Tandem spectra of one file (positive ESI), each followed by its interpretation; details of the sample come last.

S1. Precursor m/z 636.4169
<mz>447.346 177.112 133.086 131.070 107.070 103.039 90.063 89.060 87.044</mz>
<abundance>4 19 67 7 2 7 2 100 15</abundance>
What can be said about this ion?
C28H62NO14+; most likely C28H58O14 as [M+NH4]+. No structure assigned. Likely class: Organooxygen compounds. Retention 2.2 min.
Structure candidates for C28H58O14 [M+NH4]+, most likely first: CCOCCOCCOCCOCCOCCOCCOCCOCCOCCOCCOCCOCCOCCO (0.19); OCCOCCOCCOCCOCCOCCOCCCCOCCOCCOCCOCCOCCOCCO (in silico) (0.13); none of these (0.68)
Fragment ions: 87.044 C4H7O2+; 89.060 C4H9O2+; 103.039 C4H7O3+; 131.070 C6H11O3+; 133.086 C6H13O3+; 177.112 C8H17O4+

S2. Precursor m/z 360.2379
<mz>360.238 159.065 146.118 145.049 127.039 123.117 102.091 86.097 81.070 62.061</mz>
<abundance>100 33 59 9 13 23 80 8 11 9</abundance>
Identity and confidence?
C18H34NO6+; most likely C18H33NO6 as [M+H]+. No structure assigned. Retention 1.8 min.
Structure candidates for C18H33NO6 [M+H]+, most likely first: COC(=O)CCC(=O)OC1CC(C)(C)N(OCC(C)(C)O)C(C)(C)C1 (0.04); CC(C)(O)CON1C(C)(C)CC(OC(=O)CCCC(=O)O)CC1(C)C (0.03); CC1(C)CC(O)CC(C)(C)N1CCOCCOC(=O)CCCC(=O)O (in silico) (0.03); none of these (0.90)
Fragment ions: 62.061 C2H8NO+; 81.070 C6H9+; 86.097 C5H12N+; 102.091 C5H12NO+; 123.117 C9H15+; 127.039 C6H7O3+; 145.049 C6H9O4+; 146.118 C7H16NO2+; 159.065 C7H11O4+; 360.238 C18H34NO6+ precursor

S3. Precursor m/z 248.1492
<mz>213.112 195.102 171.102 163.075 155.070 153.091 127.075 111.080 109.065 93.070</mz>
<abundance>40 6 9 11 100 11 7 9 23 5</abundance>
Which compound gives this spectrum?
C11H22NO5+; most likely C11H18O5 as [M+NH4]+. No structure assigned. Retention 2.1 min.
Fragment ions: 93.070 C7H9+ loss of C4H13NO5; 109.065 C7H9O+ loss of C4H13NO4; 111.080 C7H11O+ loss of C4H11NO4; 127.075 C7H11O2+ loss of C4H11NO3; 153.091 C9H13O2+ loss of C2H9NO3; 155.070 C8H11O3+ loss of C3H11NO2; 163.075 C10H11O2+ loss of CH11NO3; 171.102 C9H15O3+ loss of C2H7NO2; 195.102 C11H15O3+ loss of 2 H2O + NH3; 213.112 C11H17O4+ loss of H2O + NH3

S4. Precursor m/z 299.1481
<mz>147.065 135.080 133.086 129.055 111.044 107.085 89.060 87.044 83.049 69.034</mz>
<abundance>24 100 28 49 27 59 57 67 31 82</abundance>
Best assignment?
C15H23O6+; most likely C15H22O6 as [M+H]+. No structure assigned. Retention 2.3 min.
Structure candidates for C15H22O6 [M+H]+, most likely first: Cc1ccc(C2OCC(O)C(C(O)C(O)CO)O2)cc1C (0.14); Cc1ccc(C2OC(CO)C(O)C(C(O)CO)O2)cc1C (0.11); Cc1ccc(C2OCC(O)C(C(O)C(O)CO)O2)c(C)c1 (0.05); none of these (0.70)
Fragment ions: 69.034 C4H5O+; 83.049 C5H7O+; 87.044 C4H7O2+; 89.060 C4H9O2+; 107.085 C8H11+ loss of C7H12O6; 111.044 C6H7O2+ loss of C9H16O4; 129.055 C6H9O3+ loss of C9H14O3; 133.086 C6H13O3+ loss of C9H10O3; 135.080 C9H11O+ loss of C6H12O5; 147.065 C6H11O4+ loss of C9H12O2

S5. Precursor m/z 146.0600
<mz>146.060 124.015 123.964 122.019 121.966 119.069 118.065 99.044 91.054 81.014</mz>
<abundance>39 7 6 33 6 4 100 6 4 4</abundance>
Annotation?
Ion formula C9H8NO+; adduct and structure open. Retention 2.2 min.
Fragment ions: 91.054 C7H7+ loss of C2HNO; 118.065 C8H8N+ loss of CO; 146.060 C9H8NO+ precursor

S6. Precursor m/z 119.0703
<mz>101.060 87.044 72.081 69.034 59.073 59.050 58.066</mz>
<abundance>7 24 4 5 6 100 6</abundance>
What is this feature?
Ion formula C5H11O3+; adduct and structure open. Retention 2.1 min.
Fragment ions: 59.050 C3H7O+ loss of C2H4O2; 69.034 C4H5O+ loss of CH6O2; 87.044 C4H7O2+ loss of CH4O; 101.060 C5H9O2+ loss of H2O

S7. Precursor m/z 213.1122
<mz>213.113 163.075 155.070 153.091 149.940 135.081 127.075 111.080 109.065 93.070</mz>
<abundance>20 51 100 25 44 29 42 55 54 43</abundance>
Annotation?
Ion formula C11H17O4+; adduct and structure open. Retention 2.1 min.
Fragment ions: 93.070 C7H9+ loss of C4H8O4; 109.065 C7H9O+ loss of C4H8O3; 111.080 C7H11O+ loss of C4H6O3; 127.075 C7H11O2+ loss of C4H6O2; 135.081 C9H11O+ loss of C2H6O3; 153.091 C9H13O2+ loss of C2H4O2; 155.070 C8H11O3+ loss of C3H6O; 163.075 C10H11O2+ loss of CH6O2; 213.113 C11H17O4+ precursor

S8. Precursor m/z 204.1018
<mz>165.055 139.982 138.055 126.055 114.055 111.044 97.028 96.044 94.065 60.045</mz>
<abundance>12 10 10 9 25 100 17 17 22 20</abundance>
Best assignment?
C12H14NO2+; most likely C12H13NO2 as [M+H]+. No structure assigned. Retention 2.3 min.
Structure candidates for C12H13NO2 [M+H]+, most likely first: 5-methyl-N-phenyl-2,3-dihydrofuran-4-carboxamide, CC1=C(C(=O)Nc2ccccc2)CCO1 (0.21); none of these (0.79)
Fragment ions: 60.045 C2H6NO+ loss of C10H8O; 94.065 C6H8N+ loss of C6H6O2; 96.044 C5H6NO+ loss of C7H8O; 97.028 C5H5O2+ loss of C7H9N; 111.044 C6H7O2+ loss of C6H7N; 114.055 C5H8NO2+ loss of C7H6; 126.055 C6H8NO2+ loss of C6H6; 138.055 C7H8NO2+ loss of C5H6

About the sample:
Source given for the study: environmental samples
Mass spectrometer: Q Exactive
Preparation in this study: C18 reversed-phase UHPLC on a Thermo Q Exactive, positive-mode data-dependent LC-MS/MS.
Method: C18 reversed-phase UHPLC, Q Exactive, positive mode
Title: EMP 500 Metabolomics
Keywords: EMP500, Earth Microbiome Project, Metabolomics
